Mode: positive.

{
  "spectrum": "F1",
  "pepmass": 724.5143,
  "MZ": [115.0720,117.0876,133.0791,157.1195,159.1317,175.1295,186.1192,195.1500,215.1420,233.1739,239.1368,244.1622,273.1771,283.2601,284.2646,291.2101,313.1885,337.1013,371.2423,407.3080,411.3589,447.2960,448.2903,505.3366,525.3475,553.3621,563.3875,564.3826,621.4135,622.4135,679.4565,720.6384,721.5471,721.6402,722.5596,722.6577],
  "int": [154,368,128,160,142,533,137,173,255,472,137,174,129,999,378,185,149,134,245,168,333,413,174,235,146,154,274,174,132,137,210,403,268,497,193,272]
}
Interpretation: Not annotated. Retention time: 10.4 min.

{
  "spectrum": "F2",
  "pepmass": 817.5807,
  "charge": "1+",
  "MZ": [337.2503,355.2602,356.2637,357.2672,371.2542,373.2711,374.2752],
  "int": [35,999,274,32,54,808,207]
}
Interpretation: Best ion formula, uncertain: C48H81O10+. This ion alone may not settle the call. Retention time: 5.5 min.
Fragment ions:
- 373.2711: C24H37O3+
- 355.2602: C24H35O2+

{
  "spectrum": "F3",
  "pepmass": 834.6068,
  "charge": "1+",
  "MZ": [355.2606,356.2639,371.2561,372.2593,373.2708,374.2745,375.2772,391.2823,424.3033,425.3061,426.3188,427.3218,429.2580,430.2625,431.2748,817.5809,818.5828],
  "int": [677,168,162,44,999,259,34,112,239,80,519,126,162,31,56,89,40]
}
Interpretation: Ion formula C48H84NO10+; adduct and structure open. Likely class: Steroids and steroid derivatives. Retention time: 5.4 min.
Fragment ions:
- 817.5809: C48H81O10+ (NH3 lost)
- 429.2580: C33H33+
- 426.3188: C24H44NO5+
- 424.3033: C24H42NO5+
- 391.2823: C24H39O4+
- 373.2708: C24H37O3+
- 371.2561: C24H35O3+
- 355.2606: C24H35O2+

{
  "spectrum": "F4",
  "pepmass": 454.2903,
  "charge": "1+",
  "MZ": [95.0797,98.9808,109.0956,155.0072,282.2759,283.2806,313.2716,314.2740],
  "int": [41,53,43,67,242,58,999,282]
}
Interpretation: LPE 16:0, C21H44NO7P, [M+H]+; lysophosphatidylethanolamine by its class-specific fragments. Retention time: 6.6 min.
Fragment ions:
- 313.2716: C19H37O3+

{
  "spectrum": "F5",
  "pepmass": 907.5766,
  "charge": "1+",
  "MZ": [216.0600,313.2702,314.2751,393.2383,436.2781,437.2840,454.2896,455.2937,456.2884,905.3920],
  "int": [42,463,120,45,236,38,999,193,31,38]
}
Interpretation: Ion formula C42H89N2O14P2+; adduct and structure open. Likely class: Glycerophospholipids. Retention time: 6.7 min.

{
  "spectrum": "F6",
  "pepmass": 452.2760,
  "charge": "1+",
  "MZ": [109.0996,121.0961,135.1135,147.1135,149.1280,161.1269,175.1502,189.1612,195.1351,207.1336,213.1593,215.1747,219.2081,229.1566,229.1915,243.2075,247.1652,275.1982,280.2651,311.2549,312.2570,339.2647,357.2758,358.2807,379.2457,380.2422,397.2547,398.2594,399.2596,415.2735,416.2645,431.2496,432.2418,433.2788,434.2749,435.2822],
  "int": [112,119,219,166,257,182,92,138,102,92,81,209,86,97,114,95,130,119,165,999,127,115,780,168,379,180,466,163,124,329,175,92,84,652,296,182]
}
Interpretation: [M+H]+ of LPE 16:1, C21H42NO7P (rule-based lipid annotation). The chain is known only by its carbons and double bonds. Retention time: 6.3 min.
Fragment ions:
- 339.2647: C17H40O4P+

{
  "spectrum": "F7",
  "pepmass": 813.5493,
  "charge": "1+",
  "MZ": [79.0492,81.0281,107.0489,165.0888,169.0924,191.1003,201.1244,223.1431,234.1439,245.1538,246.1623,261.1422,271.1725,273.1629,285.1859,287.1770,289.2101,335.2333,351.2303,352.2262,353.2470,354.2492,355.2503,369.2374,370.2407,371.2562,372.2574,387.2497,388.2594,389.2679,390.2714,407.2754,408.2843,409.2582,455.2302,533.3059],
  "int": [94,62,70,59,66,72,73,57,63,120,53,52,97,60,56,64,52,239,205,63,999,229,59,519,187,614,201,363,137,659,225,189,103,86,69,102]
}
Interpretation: Ion formula C48H77O10+; adduct and structure open. Likely class: Steroids and steroid derivatives. Retention time: 5.2 min.
Fragment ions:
- 409.2582: C23H37O6+
- 408.2843: C24H40O5+•
- 389.2679: C24H37O4+
- 388.2594: C24H36O4+•
- 371.2562: C24H35O3+
- 353.2470: C24H33O2+
- 351.2303: C24H31O2+
- 273.1629: C21H21+
- 245.1538: C16H21O2+
- 107.0489: C7H7O+

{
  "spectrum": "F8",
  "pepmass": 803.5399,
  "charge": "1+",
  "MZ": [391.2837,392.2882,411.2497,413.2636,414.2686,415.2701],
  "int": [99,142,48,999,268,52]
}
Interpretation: Ion formula C48H76NaO8+; adduct and structure open. Retention time: 5.8 min.
Fragment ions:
- 413.2636: C24H38NaO4+
- 391.2837: C24H39O4+

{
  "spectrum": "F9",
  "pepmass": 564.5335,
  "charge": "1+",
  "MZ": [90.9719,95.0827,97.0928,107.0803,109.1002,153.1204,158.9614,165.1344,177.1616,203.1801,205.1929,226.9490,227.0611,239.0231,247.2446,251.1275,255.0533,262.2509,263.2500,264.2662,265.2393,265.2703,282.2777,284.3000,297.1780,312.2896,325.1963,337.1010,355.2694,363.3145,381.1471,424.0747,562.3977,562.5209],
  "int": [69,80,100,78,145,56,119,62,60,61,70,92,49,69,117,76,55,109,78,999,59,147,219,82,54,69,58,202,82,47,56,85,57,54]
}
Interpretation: Lipid: Cer 18:1;O2/18:1 (C36H69NO3, [M+H]+). Retention time: 12.5 min.
Fragment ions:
- 312.2896: C19H38NO2+
- 282.2777: C18H36NO+
- 262.2509: C18H32N+
- 109.1002: C8H13+

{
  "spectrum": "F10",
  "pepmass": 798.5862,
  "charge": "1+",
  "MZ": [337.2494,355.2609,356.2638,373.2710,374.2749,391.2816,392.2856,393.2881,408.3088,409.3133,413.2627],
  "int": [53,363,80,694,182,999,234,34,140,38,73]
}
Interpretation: Ion formula C48H80NO8+; adduct and structure open. This ion alone may not settle the call. Retention time: 5.9 min.
Fragment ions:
- 408.3088: C24H42NO4+
- 391.2816: C24H39O4+
- 373.2710: C24H37O3+
- 355.2609: C24H35O2+

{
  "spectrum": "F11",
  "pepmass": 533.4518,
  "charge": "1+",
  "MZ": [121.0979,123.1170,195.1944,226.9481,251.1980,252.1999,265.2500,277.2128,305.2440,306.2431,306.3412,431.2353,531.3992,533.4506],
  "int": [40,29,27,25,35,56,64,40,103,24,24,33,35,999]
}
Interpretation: C32H62NaO4+; most likely C32H62O4 as [M+Na]+. No structure assigned. Likely class: Fatty Acyls. This ion alone may not settle the call. Retention time: 12.8 min.
Fragment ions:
- 533.4506: precursor
- 305.2440: C18H34NaO2+
- 277.2128: C16H30NaO2+
- 265.2500: C16H34NaO+
- 251.1980: C14H28NaO2+
- 123.1170: C9H15+

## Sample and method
Sample origin: Homo sapiens
MS platform: maXis
Study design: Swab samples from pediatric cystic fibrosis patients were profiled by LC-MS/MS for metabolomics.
Method: maXis LC-MS/MS
Clinical group: pediatric cystic fibrosis
Project: Pediatric CF samples
Keywords: Cystic fibrosis, pediatric
MassIVE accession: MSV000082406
